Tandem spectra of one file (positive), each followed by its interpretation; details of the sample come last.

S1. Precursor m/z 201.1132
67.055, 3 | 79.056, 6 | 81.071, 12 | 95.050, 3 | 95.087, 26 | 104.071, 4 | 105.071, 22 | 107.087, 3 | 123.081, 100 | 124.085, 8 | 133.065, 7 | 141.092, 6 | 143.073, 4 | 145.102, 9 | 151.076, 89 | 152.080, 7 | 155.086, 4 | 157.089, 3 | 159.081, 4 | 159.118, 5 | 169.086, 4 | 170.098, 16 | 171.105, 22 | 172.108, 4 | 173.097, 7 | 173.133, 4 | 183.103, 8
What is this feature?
Likely formula C10H16O4 ([M+H]+, ion C10H17O4+). Confidence 0.91. RT 7.5 min.
Structure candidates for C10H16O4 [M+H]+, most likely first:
  COC(=O)C1C(CC=O)CC(O)C1C 0.13
  COC(=O)C1CC2CCC1C(O)C2O 0.05
  2-(4-methoxycarbonylcyclohexyl)acetic acid, COC(=O)C1CCC(CC(=O)O)CC1 0.04
  methyl 5-(5-oxooxolan-2-yl)pentanoate, COC(=O)CCCCC1CCC(=O)O1 0.03
  not listed 0.75
Annotated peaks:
  79.056: C6H7+
  81.071: C6H9+
  95.087: C7H11+
  105.071: C8H9+ loss of C2H8O4
  133.065: C9H9O+ loss of CH8O3
  141.092: C8H13O2+ loss of C2H4O2
  151.076: C9H11O2+ loss of CH6O2
  183.103: C10H15O3+ loss of H2O

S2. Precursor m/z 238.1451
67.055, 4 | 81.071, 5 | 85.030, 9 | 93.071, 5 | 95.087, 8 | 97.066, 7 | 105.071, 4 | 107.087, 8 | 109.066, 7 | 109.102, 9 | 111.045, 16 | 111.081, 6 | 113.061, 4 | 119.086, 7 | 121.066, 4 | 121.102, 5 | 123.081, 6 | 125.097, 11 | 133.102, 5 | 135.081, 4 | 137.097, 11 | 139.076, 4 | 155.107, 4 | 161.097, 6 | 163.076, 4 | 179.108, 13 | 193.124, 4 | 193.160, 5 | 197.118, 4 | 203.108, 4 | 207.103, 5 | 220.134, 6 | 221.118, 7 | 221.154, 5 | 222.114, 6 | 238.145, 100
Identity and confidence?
Ion formula C13H20NO3+; adduct and structure open. Confidence 1.00. RT 7.7 min.
Annotated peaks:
  67.055: C5H7+
  81.071: C6H9+
  85.030: C4H5O2+
  93.071: C7H9+
  95.087: C7H11+
  97.066: C6H9O+
  105.071: C8H9+
  107.087: C8H11+
  109.066: C7H9O+
  109.102: C8H13+
  111.045: C6H7O2+
  111.081: C7H11O+
  113.061: C6H9O2+
  119.086: C9H11+
  121.066: C8H9O+
  125.097: C8H13O+
  137.097: C9H13O+
  139.076: C8H11O2+ loss of C5H9NO
  155.107: C9H15O2+ loss of C4H5NO
  161.097: C11H13O+ loss of C2H7NO2
  163.076: C10H11O2+ loss of C3H9NO
  179.108: C11H15O2+ loss of C2H5NO
  193.124: C12H17O2+ loss of CH3NO
  197.118: C11H17O3+ loss of C2H3N
  203.108: C13H15O2+ loss of H2O + NH3
  207.103: C12H15O3+ loss of CH5N
  220.134: C13H18NO2+ loss of H2O
  221.118: C13H17O3+ loss of NH3
  222.114: C12H16NO3+ loss of CH4
  238.145: precursor

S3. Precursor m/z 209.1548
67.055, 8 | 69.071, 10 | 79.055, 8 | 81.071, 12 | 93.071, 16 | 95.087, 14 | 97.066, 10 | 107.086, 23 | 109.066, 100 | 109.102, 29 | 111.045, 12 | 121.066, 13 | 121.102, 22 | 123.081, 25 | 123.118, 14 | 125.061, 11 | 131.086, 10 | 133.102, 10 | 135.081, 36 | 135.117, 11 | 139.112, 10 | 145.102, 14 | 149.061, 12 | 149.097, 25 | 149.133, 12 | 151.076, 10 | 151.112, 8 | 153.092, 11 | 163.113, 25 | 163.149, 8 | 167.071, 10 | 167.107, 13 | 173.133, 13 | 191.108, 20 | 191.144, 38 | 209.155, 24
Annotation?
Ion formula C13H21O2+; adduct and structure open. Confidence 1.00. RT 7.5 min.
Annotated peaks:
  67.055: C5H7+
  69.071: C5H9+
  79.055: C6H7+
  81.071: C6H9+
  93.071: C7H9+
  95.087: C7H11+
  97.066: C6H9O+
  107.086: C8H11+
  109.066: C7H9O+
  109.102: C8H13+
  111.045: C6H7O2+ loss of C7H14
  121.066: C8H9O+ loss of C5H12O
  123.118: C9H15+ loss of C4H6O2
  125.061: C7H9O2+ loss of C6H12
  131.086: C10H11+ loss of C3H10O2
  135.117: C10H15+ loss of C3H6O2
  139.112: C9H15O+ loss of C4H6O
  145.102: C11H13+ loss of C2H8O2
  149.097: C10H13O+ loss of C3H8O
  149.133: C11H17+ loss of C2H4O2
  151.076: C9H11O2+ loss of C4H10
  151.112: C10H15O+ loss of C3H6O
  153.092: C9H13O2+ loss of C4H8
  163.113: C11H15O+ loss of C2H6O
  163.149: C12H19+ loss of CH2O2
  167.107: C10H15O2+ loss of C3H6
  173.133: C13H17+ loss of 2 H2O
  191.144: C13H19O+ loss of H2O
  209.155: precursor

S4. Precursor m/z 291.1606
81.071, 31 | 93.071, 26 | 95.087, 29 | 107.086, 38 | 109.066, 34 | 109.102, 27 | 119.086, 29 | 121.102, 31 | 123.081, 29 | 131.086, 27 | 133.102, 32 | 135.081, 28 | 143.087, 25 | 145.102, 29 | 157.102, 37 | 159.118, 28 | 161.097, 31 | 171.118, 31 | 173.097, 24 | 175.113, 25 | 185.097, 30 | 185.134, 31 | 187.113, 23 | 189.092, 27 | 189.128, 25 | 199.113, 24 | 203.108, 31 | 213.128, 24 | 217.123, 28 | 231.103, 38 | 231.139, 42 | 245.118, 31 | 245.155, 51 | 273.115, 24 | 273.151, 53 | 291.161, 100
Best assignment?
Ion formula C17H23O4+; adduct and structure open. Confidence 0.99. RT 7.6 min.
Annotated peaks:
  81.071: C6H9+
  93.071: C7H9+
  95.087: C7H11+
  107.086: C8H11+
  109.066: C7H9O+
  109.102: C8H13+
  119.086: C9H11+
  131.086: C10H11+
  143.087: C11H11+
  145.102: C11H13+
  157.102: C12H13+
  159.118: C12H15+
  161.097: C11H13O+
  171.118: C13H15+
  173.097: C12H13O+
  175.113: C12H15O+
  185.097: C13H13O+
  185.134: C14H17+
  187.113: C13H15O+
  189.092: C12H13O2+
  189.128: C13H17O+
  199.113: C14H15O+ loss of C3H8O3
  203.108: C13H15O2+ loss of C4H8O2
  213.128: C15H17O+ loss of C2H6O3
  217.123: C14H17O2+ loss of C3H6O2
  231.103: C14H15O3+ loss of C3H8O
  231.139: C15H19O2+ loss of C2H4O2
  245.118: C15H17O3+ loss of C2H6O
  245.155: C16H21O2+ loss of CH2O2
  273.151: C17H21O3+ loss of H2O
  291.161: precursor

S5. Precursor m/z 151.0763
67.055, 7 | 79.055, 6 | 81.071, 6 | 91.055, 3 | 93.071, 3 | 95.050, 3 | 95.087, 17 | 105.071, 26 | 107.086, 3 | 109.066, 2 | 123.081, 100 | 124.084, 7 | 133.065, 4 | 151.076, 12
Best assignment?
Ion formula C9H11O2+; adduct and structure open. Confidence 1.00. RT 7.6 min.
Annotated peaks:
  67.055: C5H7+ loss of C4H4O2
  79.055: C6H7+ loss of C3H4O2
  81.071: C6H9+ loss of C3H2O2
  95.087: C7H11+ loss of C2O2
  105.071: C8H9+ loss of CH2O2
  151.076: precursor

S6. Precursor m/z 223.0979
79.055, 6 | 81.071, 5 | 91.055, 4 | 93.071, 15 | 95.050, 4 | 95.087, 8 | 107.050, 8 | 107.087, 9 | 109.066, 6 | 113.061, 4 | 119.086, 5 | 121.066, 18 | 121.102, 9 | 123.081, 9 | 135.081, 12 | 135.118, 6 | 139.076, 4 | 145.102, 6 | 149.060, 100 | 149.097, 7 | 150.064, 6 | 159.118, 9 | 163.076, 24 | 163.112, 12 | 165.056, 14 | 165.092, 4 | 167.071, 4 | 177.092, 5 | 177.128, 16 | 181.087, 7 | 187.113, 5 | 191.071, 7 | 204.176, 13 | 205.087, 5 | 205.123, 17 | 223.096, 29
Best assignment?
Ion formula C12H15O4+; adduct and structure open. Confidence 1.00. RT 7.6 min.
Annotated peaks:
  79.055: C6H7+
  81.071: C6H9+
  91.055: C7H7+
  93.071: C7H9+
  95.050: C6H7O+
  95.087: C7H11+
  107.050: C7H7O+
  107.087: C8H11+
  109.066: C7H9O+
  113.061: C6H9O2+
  119.086: C9H11+
  121.066: C8H9O+
  135.118: C10H15+ loss of C2O4
  139.076: C8H11O2+ loss of C4H4O2
  145.102: C11H13+ loss of CH2O4
  149.060: C9H9O2+ loss of C3H6O2
  149.097: C10H13O+ loss of C2H2O3
  163.076: C10H11O2+ loss of C2H4O2
  165.056: C9H9O3+ loss of C3H6O
  165.092: C10H13O2+ loss of C2H2O2
  167.071: C9H11O3+ loss of C3H4O
  177.092: C11H13O2+ loss of CH2O2
  181.087: C10H13O3+ loss of C2H2O
  191.071: C11H11O3+ loss of CH4O
  205.087: C12H13O3+ loss of H2O
  223.096: precursor

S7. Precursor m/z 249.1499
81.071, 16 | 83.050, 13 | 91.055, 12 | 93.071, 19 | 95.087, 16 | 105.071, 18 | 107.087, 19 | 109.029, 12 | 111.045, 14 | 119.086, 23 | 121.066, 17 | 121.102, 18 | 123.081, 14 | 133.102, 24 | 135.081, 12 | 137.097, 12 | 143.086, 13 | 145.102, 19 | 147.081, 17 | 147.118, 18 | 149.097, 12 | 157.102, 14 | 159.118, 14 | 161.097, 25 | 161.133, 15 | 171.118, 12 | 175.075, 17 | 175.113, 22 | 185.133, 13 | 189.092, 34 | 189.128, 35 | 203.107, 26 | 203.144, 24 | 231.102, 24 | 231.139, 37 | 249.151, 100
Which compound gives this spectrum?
Likely formula C15H20O3 ([M+H]+, ion C15H21O3+). Confidence 0.83. RT 7.5 min.
Annotated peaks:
  81.071: C6H9+
  83.050: C5H7O+
  91.055: C7H7+
  93.071: C7H9+
  95.087: C7H11+
  105.071: C8H9+
  107.087: C8H11+
  109.029: C6H5O2+
  111.045: C6H7O2+
  119.086: C9H11+
  121.066: C8H9O+
  137.097: C9H13O+
  143.086: C11H11+
  145.102: C11H13+
  147.081: C10H11O+
  147.118: C11H15+
  149.097: C10H13O+
  157.102: C12H13+ loss of C3H8O3
  159.118: C12H15+ loss of C3H6O3
  161.097: C11H13O+ loss of C4H8O2
  161.133: C12H17+ loss of C3H4O3
  171.118: C13H15+ loss of C2H6O3
  175.075: C11H11O2+ loss of C4H10O
  175.113: C12H15O+ loss of C3H6O2
  185.133: C14H17+ loss of CH2O2 + H2O
  189.092: C12H13O2+ loss of C3H8O
  189.128: C13H17O+ loss of C2H4O2
  203.107: C13H15O2+ loss of C2H6O
  203.144: C14H19O+ loss of CH2O2
  231.139: C15H19O2+ loss of H2O
  249.151: precursor

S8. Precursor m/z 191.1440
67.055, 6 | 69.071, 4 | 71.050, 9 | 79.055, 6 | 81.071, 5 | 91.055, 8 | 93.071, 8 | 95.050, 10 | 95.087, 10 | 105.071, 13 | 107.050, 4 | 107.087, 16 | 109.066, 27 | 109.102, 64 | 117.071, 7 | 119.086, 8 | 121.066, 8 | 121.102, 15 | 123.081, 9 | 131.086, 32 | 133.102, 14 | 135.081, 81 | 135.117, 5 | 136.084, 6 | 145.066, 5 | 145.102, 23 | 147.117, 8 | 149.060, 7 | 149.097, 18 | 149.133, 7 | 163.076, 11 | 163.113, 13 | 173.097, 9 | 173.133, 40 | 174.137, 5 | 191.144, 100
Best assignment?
Ion formula C13H19O+; adduct and structure open. Confidence 1.00. May be an in-source fragment of S3. RT 7.5 min.
Annotated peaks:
  67.055: C5H7+
  69.071: C5H9+
  71.050: C4H7O+
  79.055: C6H7+
  81.071: C6H9+
  91.055: C7H7+
  93.071: C7H9+ loss of C6H10O
  95.050: C6H7O+ loss of C7H12
  95.087: C7H11+ loss of C6H8O
  105.071: C8H9+ loss of C5H10O
  107.050: C7H7O+ loss of C6H12
  107.087: C8H11+ loss of C5H8O
  109.066: C7H9O+ loss of C6H10
  109.102: C8H13+ loss of C5H6O
  117.071: C9H9+ loss of C4H10O
  119.086: C9H11+ loss of C4H8O
  121.066: C8H9O+ loss of C5H10
  131.086: C10H11+ loss of C3H8O
  135.117: C10H15+ loss of C3H4O
  145.102: C11H13+ loss of C2H6O
  147.117: C11H15+ loss of C2H4O
  149.097: C10H13O+ loss of C3H6
  149.133: C11H17+ loss of C2H2O
  163.113: C11H15O+ loss of C2H4
  173.133: C13H17+ loss of H2O
  191.144: precursor

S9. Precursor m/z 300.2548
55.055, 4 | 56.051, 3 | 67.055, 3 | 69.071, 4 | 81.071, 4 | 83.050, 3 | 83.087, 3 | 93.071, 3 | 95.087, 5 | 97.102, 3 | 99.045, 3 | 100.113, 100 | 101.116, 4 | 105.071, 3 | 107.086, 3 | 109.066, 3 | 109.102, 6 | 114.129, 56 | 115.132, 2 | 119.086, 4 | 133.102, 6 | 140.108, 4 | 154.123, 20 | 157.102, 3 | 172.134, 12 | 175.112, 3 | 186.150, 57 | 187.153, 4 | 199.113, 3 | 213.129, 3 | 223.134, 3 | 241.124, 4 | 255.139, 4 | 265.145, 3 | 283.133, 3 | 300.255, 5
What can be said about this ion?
Ion formula C17H34NO3+; adduct and structure open. Confidence 0.97. RT 7.4 min.
Annotated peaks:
  55.055: C4H7+
  69.071: C5H9+
  81.071: C6H9+
  95.087: C7H11+
  100.113: C6H14N+
  109.102: C8H13+
  114.129: C7H16N+
  154.123: C9H16NO+
  172.134: C9H18NO2+
  186.150: C10H20NO2+
  300.255: precursor

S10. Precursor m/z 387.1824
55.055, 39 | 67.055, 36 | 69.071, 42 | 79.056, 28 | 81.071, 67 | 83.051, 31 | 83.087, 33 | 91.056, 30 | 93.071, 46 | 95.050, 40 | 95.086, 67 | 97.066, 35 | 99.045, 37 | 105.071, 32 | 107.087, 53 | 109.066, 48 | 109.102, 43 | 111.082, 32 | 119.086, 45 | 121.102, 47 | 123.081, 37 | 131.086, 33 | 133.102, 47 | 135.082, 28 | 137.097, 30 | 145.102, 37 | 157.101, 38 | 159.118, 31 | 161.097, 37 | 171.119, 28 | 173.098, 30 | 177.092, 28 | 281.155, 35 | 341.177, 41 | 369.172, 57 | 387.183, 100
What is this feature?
Ion formula C22H27O6+; adduct and structure open. Confidence 1.00. RT 7.7 min.
Annotated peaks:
  55.055: C4H7+
  67.055: C5H7+
  69.071: C5H9+
  79.056: C6H7+
  81.071: C6H9+
  83.051: C5H7O+
  83.087: C6H11+
  91.056: C7H7+
  93.071: C7H9+
  95.050: C6H7O+
  95.086: C7H11+
  97.066: C6H9O+
  99.045: C5H7O2+
  105.071: C8H9+
  107.087: C8H11+
  109.066: C7H9O+
  109.102: C8H13+
  111.082: C7H11O+
  119.086: C9H11+
  131.086: C10H11+
  137.097: C9H13O+
  145.102: C11H13+
  157.101: C12H13+
  159.118: C12H15+
  161.097: C11H13O+
  171.119: C13H15+
  173.098: C12H13O+
  177.092: C11H13O2+
  281.155: C19H21O2+
  341.177: C21H25O4+ loss of CH2O2
  369.172: C22H25O5+ loss of H2O
  387.183: precursor

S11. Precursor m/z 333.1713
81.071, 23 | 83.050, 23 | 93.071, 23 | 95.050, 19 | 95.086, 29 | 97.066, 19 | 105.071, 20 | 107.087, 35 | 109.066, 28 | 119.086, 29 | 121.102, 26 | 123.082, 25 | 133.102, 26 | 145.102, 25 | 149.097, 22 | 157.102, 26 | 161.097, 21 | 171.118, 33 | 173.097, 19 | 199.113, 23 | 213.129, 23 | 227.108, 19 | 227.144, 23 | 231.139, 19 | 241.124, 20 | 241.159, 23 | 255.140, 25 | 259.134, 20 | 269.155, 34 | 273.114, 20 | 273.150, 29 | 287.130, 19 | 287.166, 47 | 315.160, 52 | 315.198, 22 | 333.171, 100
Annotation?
Ion formula C19H25O5+; adduct and structure open. Confidence 1.00. RT 7.8 min.
Annotated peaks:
  81.071: C6H9+
  83.050: C5H7O+
  93.071: C7H9+
  95.050: C6H7O+
  95.086: C7H11+
  97.066: C6H9O+
  105.071: C8H9+
  107.087: C8H11+
  109.066: C7H9O+
  119.086: C9H11+
  145.102: C11H13+
  149.097: C10H13O+
  157.102: C12H13+
  161.097: C11H13O+
  171.118: C13H15+
  173.097: C12H13O+
  199.113: C14H15O+
  213.129: C15H17O+
  227.108: C15H15O2+
  227.144: C16H19O+
  231.139: C15H19O2+
  241.124: C16H17O2+ loss of C3H8O3
  241.159: C17H21O+ loss of C2H4O4
  255.140: C17H19O2+ loss of C2H6O3
  259.134: C16H19O3+ loss of C3H6O2
  269.155: C18H21O2+ loss of CH2O2 + H2O
  273.114: C16H17O4+ loss of C3H8O
  273.150: C17H21O3+ loss of C2H4O2
  287.130: C17H19O4+ loss of C2H6O
  287.166: C18H23O3+ loss of CH2O2
  315.160: C19H23O4+ loss of H2O
  333.171: precursor

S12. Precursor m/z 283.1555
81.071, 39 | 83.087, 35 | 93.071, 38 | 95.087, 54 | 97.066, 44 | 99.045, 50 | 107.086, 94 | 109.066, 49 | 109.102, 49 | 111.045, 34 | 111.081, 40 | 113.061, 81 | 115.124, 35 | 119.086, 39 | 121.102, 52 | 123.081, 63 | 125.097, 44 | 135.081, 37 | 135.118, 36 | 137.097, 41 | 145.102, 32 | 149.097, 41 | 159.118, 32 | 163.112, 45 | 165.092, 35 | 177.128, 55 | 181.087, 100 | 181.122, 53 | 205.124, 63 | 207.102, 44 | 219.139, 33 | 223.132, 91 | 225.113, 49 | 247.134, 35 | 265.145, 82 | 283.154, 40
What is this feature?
Likely formula C15H22O5 ([M+H]+, ion C15H23O5+). Confidence 0.92. RT 7.7 min.
Annotated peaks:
  81.071: C6H9+
  83.087: C6H11+
  93.071: C7H9+
  95.087: C7H11+
  97.066: C6H9O+
  99.045: C5H7O2+
  107.086: C8H11+
  109.066: C7H9O+
  109.102: C8H13+
  111.045: C6H7O2+
  111.081: C7H11O+
  113.061: C6H9O2+
  119.086: C9H11+
  125.097: C8H13O+
  135.118: C10H15+
  137.097: C9H13O+
  145.102: C11H13+
  149.097: C10H13O+
  159.118: C12H15+
  163.112: C11H15O+
  165.092: C10H13O2+
  177.128: C12H17O+
  181.087: C10H13O3+
  181.122: C11H17O2+
  205.124: C13H17O2+ loss of C2H6O3
  207.102: C12H15O3+ loss of C3H8O2
  219.139: C14H19O2+ loss of CH2O2 + H2O
  225.113: C12H17O4+ loss of C3H6O
  247.134: C15H19O3+ loss of 2 H2O
  265.145: C15H21O4+ loss of H2O
  283.154: precursor

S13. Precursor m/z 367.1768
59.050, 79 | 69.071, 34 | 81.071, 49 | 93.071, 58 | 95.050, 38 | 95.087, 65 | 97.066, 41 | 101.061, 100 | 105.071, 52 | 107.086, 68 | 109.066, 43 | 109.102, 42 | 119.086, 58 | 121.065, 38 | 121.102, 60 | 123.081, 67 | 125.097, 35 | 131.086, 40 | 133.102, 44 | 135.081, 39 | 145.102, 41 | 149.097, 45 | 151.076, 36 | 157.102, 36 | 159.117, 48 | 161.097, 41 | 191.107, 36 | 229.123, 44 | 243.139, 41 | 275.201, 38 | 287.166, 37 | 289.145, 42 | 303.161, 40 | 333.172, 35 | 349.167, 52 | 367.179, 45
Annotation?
Ion formula C19H27O7+; adduct and structure open. Confidence 1.00. RT 7.7 min.
Annotated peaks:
  59.050: C3H7O+
  69.071: C5H9+
  81.071: C6H9+
  93.071: C7H9+
  95.050: C6H7O+
  95.087: C7H11+
  97.066: C6H9O+
  101.061: C5H9O2+
  105.071: C8H9+
  107.086: C8H11+
  109.066: C7H9O+
  109.102: C8H13+
  119.086: C9H11+
  121.065: C8H9O+
  125.097: C8H13O+
  131.086: C10H11+
  145.102: C11H13+
  149.097: C10H13O+
  151.076: C9H11O2+
  157.102: C12H13+
  159.117: C12H15+
  161.097: C11H13O+
  191.107: C12H15O2+
  229.123: C15H17O2+
  243.139: C16H19O2+
  287.166: C18H23O3+ loss of CH4O4
  289.145: C17H21O4+ loss of C2H6O3
  303.161: C18H23O4+ loss of CH2O2 + H2O
  349.167: C19H25O6+ loss of H2O
  367.179: precursor

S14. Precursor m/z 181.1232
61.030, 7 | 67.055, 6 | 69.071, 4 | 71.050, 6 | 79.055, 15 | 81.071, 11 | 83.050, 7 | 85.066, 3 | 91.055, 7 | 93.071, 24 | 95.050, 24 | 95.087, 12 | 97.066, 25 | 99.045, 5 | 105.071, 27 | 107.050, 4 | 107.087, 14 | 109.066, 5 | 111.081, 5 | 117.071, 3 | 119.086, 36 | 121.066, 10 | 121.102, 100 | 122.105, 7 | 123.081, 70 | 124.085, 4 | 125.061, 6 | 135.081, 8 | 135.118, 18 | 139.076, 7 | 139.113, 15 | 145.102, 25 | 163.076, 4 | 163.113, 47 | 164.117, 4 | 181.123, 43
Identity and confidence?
Ion formula C11H17O2+; adduct and structure open. Confidence 1.00. RT 7.7 min.
Annotated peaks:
  61.030: C2H5O2+
  67.055: C5H7+
  71.050: C4H7O+
  79.055: C6H7+
  81.071: C6H9+
  83.050: C5H7O+ loss of C6H10O
  91.055: C7H7+ loss of C4H10O2
  93.071: C7H9+ loss of C4H8O2
  95.050: C6H7O+ loss of C5H10O
  95.087: C7H11+ loss of C4H6O2
  97.066: C6H9O+ loss of C5H8O
  99.045: C5H7O2+ loss of C6H10
  105.071: C8H9+ loss of C3H8O2
  107.050: C7H7O+ loss of C4H10O
  107.087: C8H11+ loss of C3H6O2
  109.066: C7H9O+ loss of C4H8O
  111.081: C7H11O+ loss of C4H6O
  119.086: C9H11+ loss of C2H6O2
  121.066: C8H9O+ loss of C3H8O
  125.061: C7H9O2+ loss of C4H8
  135.118: C10H15+ loss of CH2O2
  139.076: C8H11O2+ loss of C3H6
  139.113: C9H15O+ loss of C2H2O
  145.102: C11H13+ loss of 2 H2O
  163.113: C11H15O+ loss of H2O
  181.123: precursor

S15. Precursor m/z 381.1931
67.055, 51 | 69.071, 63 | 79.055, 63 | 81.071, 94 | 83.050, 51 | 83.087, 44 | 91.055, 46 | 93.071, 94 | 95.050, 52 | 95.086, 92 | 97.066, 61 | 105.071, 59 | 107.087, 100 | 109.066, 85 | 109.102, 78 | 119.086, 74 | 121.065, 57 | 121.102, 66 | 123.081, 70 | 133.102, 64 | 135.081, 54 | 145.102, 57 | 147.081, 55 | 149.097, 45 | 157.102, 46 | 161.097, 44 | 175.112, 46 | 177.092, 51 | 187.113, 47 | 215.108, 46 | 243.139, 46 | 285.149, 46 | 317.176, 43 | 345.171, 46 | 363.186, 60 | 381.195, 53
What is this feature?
Likely formula C20H28O7 ([M+H]+, ion C20H29O7+). Confidence 0.96. RT 7.8 min.
Annotated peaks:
  67.055: C5H7+
  69.071: C5H9+
  79.055: C6H7+
  81.071: C6H9+
  83.050: C5H7O+
  83.087: C6H11+
  91.055: C7H7+
  93.071: C7H9+
  95.050: C6H7O+
  95.086: C7H11+
  97.066: C6H9O+
  105.071: C8H9+
  107.087: C8H11+
  109.066: C7H9O+
  109.102: C8H13+
  119.086: C9H11+
  121.065: C8H9O+
  145.102: C11H13+
  147.081: C10H11O+
  149.097: C10H13O+
  157.102: C12H13+
  161.097: C11H13O+
  175.112: C12H15O+
  177.092: C11H13O2+
  187.113: C13H15O+
  215.108: C14H15O2+
  243.139: C16H19O2+
  285.149: C18H21O3+ loss of C2H8O4
  317.176: C19H25O4+ loss of CH2O2 + H2O
  345.171: C20H25O5+ loss of 2 H2O
  381.195: precursor

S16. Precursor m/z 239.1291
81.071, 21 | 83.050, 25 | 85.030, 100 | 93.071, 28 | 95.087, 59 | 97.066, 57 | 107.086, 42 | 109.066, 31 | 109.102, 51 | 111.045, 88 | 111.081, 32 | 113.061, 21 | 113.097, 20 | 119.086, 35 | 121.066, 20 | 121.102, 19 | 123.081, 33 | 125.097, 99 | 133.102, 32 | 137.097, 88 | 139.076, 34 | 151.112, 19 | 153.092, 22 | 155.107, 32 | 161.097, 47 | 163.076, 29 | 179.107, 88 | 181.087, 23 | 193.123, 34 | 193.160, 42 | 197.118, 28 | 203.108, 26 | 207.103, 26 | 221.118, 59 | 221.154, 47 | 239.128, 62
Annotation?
Likely formula C13H18O4 ([M+H]+, ion C13H19O4+). Confidence 0.95. RT 7.6 min.
Annotated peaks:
  81.071: C6H9+
  83.050: C5H7O+
  85.030: C4H5O2+
  93.071: C7H9+
  95.087: C7H11+
  97.066: C6H9O+
  107.086: C8H11+
  109.066: C7H9O+
  109.102: C8H13+
  111.045: C6H7O2+
  111.081: C7H11O+
  113.061: C6H9O2+
  113.097: C7H13O+
  119.086: C9H11+
  121.066: C8H9O+
  125.097: C8H13O+
  137.097: C9H13O+
  139.076: C8H11O2+
  151.112: C10H15O+ loss of C3H4O3
  153.092: C9H13O2+ loss of C4H6O2
  155.107: C9H15O2+ loss of C4H4O2
  161.097: C11H13O+ loss of C2H6O3
  163.076: C10H11O2+ loss of C3H8O2
  179.107: C11H15O2+ loss of C2H4O2
  181.087: C10H13O3+ loss of C3H6O
  193.123: C12H17O2+ loss of CH2O2
  197.118: C11H17O3+ loss of C2H2O
  203.108: C13H15O2+ loss of 2 H2O
  207.103: C12H15O3+ loss of CH4O
  221.118: C13H17O3+ loss of H2O
  239.128: precursor

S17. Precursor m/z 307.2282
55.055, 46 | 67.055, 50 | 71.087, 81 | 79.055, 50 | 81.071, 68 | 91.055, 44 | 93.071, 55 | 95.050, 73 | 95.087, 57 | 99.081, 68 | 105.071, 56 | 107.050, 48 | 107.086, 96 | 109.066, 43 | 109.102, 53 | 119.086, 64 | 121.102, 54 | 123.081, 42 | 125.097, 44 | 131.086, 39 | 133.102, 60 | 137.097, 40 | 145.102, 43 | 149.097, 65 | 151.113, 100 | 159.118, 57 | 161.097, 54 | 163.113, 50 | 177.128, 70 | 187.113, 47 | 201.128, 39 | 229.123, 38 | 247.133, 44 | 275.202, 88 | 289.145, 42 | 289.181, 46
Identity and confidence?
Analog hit: FA 18:3;O2 | [M+H-H2O]+ | delta +14.0157 | +CH2. Ion formula C19H31O3+. Treat the relationship as a lead only. RT 7.8 min.
Annotated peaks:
  55.055: C4H7+
  67.055: C5H7+
  71.087: C5H11+
  79.055: C6H7+
  81.071: C6H9+
  91.055: C7H7+
  93.071: C7H9+
  95.050: C6H7O+
  95.087: C7H11+
  99.081: C6H11O+
  105.071: C8H9+
  107.050: C7H7O+
  107.086: C8H11+
  109.066: C7H9O+
  109.102: C8H13+
  119.086: C9H11+
  125.097: C8H13O+
  131.086: C10H11+
  137.097: C9H13O+
  145.102: C11H13+
  149.097: C10H13O+
  151.113: C10H15O+
  159.118: C12H15+
  161.097: C11H13O+
  163.113: C11H15O+
  177.128: C12H17O+
  275.202: C18H27O2+ loss of CH4O

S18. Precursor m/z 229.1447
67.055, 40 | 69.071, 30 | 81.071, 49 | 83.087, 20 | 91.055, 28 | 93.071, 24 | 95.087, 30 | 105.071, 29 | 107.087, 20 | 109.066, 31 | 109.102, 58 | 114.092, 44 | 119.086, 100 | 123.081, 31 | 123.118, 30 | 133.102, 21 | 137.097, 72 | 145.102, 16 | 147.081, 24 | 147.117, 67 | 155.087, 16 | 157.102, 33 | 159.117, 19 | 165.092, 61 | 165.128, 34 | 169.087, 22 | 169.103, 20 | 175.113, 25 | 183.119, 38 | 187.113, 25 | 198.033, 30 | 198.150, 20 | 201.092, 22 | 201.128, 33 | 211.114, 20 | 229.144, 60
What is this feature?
Likely formula C12H20O4 ([M+H]+, ion C12H21O4+). Confidence 0.94. RT 7.7 min.
Annotated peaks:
  67.055: C5H7+
  69.071: C5H9+
  81.071: C6H9+
  83.087: C6H11+
  91.055: C7H7+
  93.071: C7H9+
  95.087: C7H11+
  105.071: C8H9+
  107.087: C8H11+
  109.066: C7H9O+
  109.102: C8H13+
  119.086: C9H11+
  123.118: C9H15+
  137.097: C9H13O+ loss of C3H8O3
  145.102: C11H13+ loss of CH8O4
  147.081: C10H11O+ loss of C2H10O3
  147.117: C11H15+ loss of CH6O4
  157.102: C12H13+ loss of H8O4
  165.092: C10H13O2+ loss of C2H8O2
  165.128: C11H17O+ loss of CH2O2 + H2O
  169.087: C9H13O3+ loss of C3H8O
  175.113: C12H15O+ loss of 3 H2O
  229.144: precursor

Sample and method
Listed for the study as a whole: Synechococcus, environmental samples
Acquired on: Q Exactive
Method: Pos mode, MS2
Project: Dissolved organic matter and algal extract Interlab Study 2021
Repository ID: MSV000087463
